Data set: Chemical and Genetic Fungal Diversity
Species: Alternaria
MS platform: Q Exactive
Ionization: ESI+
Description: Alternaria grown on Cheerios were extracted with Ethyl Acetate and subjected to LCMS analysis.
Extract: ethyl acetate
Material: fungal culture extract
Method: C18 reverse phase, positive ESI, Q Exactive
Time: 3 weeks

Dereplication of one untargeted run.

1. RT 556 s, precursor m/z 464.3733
167.1067 (999, C10H15O2+), 185.1173 (869, C10H17O3+), 121.1012 (611), 263.2370 (215, C18H31O+), 81.0699 (158, C6H9+), 149.0961 (151, C10H13O+), 95.0855 (123, C7H11+), 245.2265 (105, C18H29+), 123.1168 (84, C9H15+), 93.0699 (83, C7H9+), 67.0543 (73, C5H7+), 109.1012 (64, C8H13+), 79.0543 (60, C6H7+), 168.1101 (58), 125.0597 (49, C7H9O2+), 186.1207 (49), 69.0700 (46, C5H9+), 139.1119 (45, C9H15O+), 83.0856 (40), 161.1325 (33), 122.1045 (31), 107.0855 (30)
Interpretation: Likely formula C28H46O4 ([M+NH4]+, ion C28H50NO4+). Confidence 0.99.

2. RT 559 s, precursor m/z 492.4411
109.1012 (999, C8H13+), 95.0855 (868, C7H11+), 135.1169 (681, C10H15+), 121.1012 (609), 81.0699 (568, C6H9+), 107.0856 (536, C8H11+), 149.1325 (463, C11H17+), 123.1168 (420, C9H15+), 93.0700 (335, C7H9+), 191.1794 (327, C14H23+), 133.1013 (289, C10H13+), 161.1324 (281, C12H17+), 147.1169 (274, C11H15+), 69.0699 (272, C5H9+), 119.0856 (264, C9H11+), 127.1116 (257), 163.1482 (245, C12H19+), 137.1327 (232, C10H17+), 153.1275 (225), 175.1481 (225, C13H19+), 71.0492 (217), 452.2767 (212)
Interpretation: Level 3: related to the [M+NH4]+ ion of 2alpha-acetoxy-3beta,22alpha-stictandiol, CC(=O)OC1CC2(C)C(CCC3(C)C2CCC2C4(C)CCC(C)(C)C(O)C4CCC23C)C(C)(C)C1O, with -CO (-27.9949 Da). 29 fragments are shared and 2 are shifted. So [M+NH4]+ of C31H54O3. The formula is firmer than the structure.

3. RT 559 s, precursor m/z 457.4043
425.3775 (999, C30H49O+ (CH4O lost)), 109.1012 (859, C8H13+), 95.0855 (676, C7H11+), 135.1168 (612, C10H15+), 149.1325 (599, C11H17+), 121.1012 (548), 191.1794 (537, C14H23+), 107.0855 (516, C8H11+), 81.0699 (486, C6H9+), 123.1168 (453, C9H15+), 127.1118 (429, C8H15O+), 147.1167 (358, C11H15+), 177.1638 (334, C13H21+), 161.1324 (305, C12H17+), 189.1638 (292, C14H21+), 133.1012 (288, C10H13+), 137.1325 (283, C10H17+), 93.0698 (282, C7H9+), 175.1480 (274, C13H19+), 119.0856 (249, C9H11+), 69.0699 (244, C5H9+), 217.1950 (236, C16H25+)
Interpretation: The ion is C31H53O2+. Confidence 0.99.

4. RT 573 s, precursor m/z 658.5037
133.1013 (999, C10H13+), 109.1013 (664, C8H13+), 95.0856 (647, C7H11+), 121.1013 (437), 135.1169 (437, C10H15+), 199.0967 (423), 81.0700 (418, C6H9+), 107.0856 (400, C8H11+), 149.1324 (350, C11H17+), 123.1170 (317, C9H15+), 93.0699 (268, C7H9+), 191.1794 (255, C14H23+), 69.0700 (232, C5H9+), 119.0857 (223, C9H11+), 147.1169 (208, C11H15+), 127.1117 (182), 189.1638 (182, C14H21+), 161.1325 (181, C12H17+), 181.0861 (179), 137.1326 (176, C10H17+), 163.1481 (163, C12H19+), 177.1641 (162, C13H21+)
Interpretation: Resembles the [M+H]+ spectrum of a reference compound (C=C(C)C1CCC2(C(=O)OCC(N)(CO)CO)CCC3(C)C(CCC4C5(C)CCC(OC(C)=O)C(C)(C)C5CCC43C)C12, m/z 602.4415); the precursor differs by +C4H8. (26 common, 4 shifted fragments) Formula C40H67NO6, [M+H]+. The formula is firmer than the structure.

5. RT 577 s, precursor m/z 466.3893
167.1067 (999, C10H15O2+), 185.1174 (774, C10H17O3+), 121.1012 (559), 149.0962 (138, C10H13O+), 81.0699 (98, C6H9+), 265.2530 (93, C18H33O+), 83.0856 (87, C6H11+), 95.0856 (87, C7H11+), 93.0699 (85, C7H9+), 449.3621 (60, C28H49O4+ (NH3 lost)), 123.1168 (60, C9H15+), 109.1012 (53, C8H13+), 168.1102 (52), 186.1209 (50), 67.0543 (48, C5H7+), 79.0544 (48, C6H7+), 69.0700 (47, C5H9+), 139.1117 (46, C9H15O+), 97.1012 (37), 125.0597 (36), 177.0885 (35), 135.1168 (34)
Interpretation: The ion is C28H52NO4+. Confidence 1.00.

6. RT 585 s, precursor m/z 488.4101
121.1012 (999), 95.0856 (995, C7H11+), 135.1169 (776, C10H15+), 109.1013 (721, C8H13+), 107.0856 (703, C8H11+), 93.0700 (576, C7H9+), 81.0700 (517, C6H9+), 149.1326 (472, C11H17+), 123.1168 (400, C9H15+), 161.1326 (384, C12H17+), 191.1796 (376, C14H23+), 163.1483 (312, C12H19+), 133.1012 (305, C10H13+), 119.0857 (300, C9H11+), 147.1168 (267, C11H15+), 189.1638 (244, C14H21+), 175.1483 (241, C13H19+), 159.1170 (228, C12H15+), 105.0700 (200, C8H9+), 173.1326 (182, C13H17+), 125.0964 (179, C8H13O+), 137.1325 (179, C10H17+)
Interpretation: Likely formula C31H50O3 ([M+NH4]+, ion C31H54NO3+). Class: Prenol lipids. Confidence 0.87.
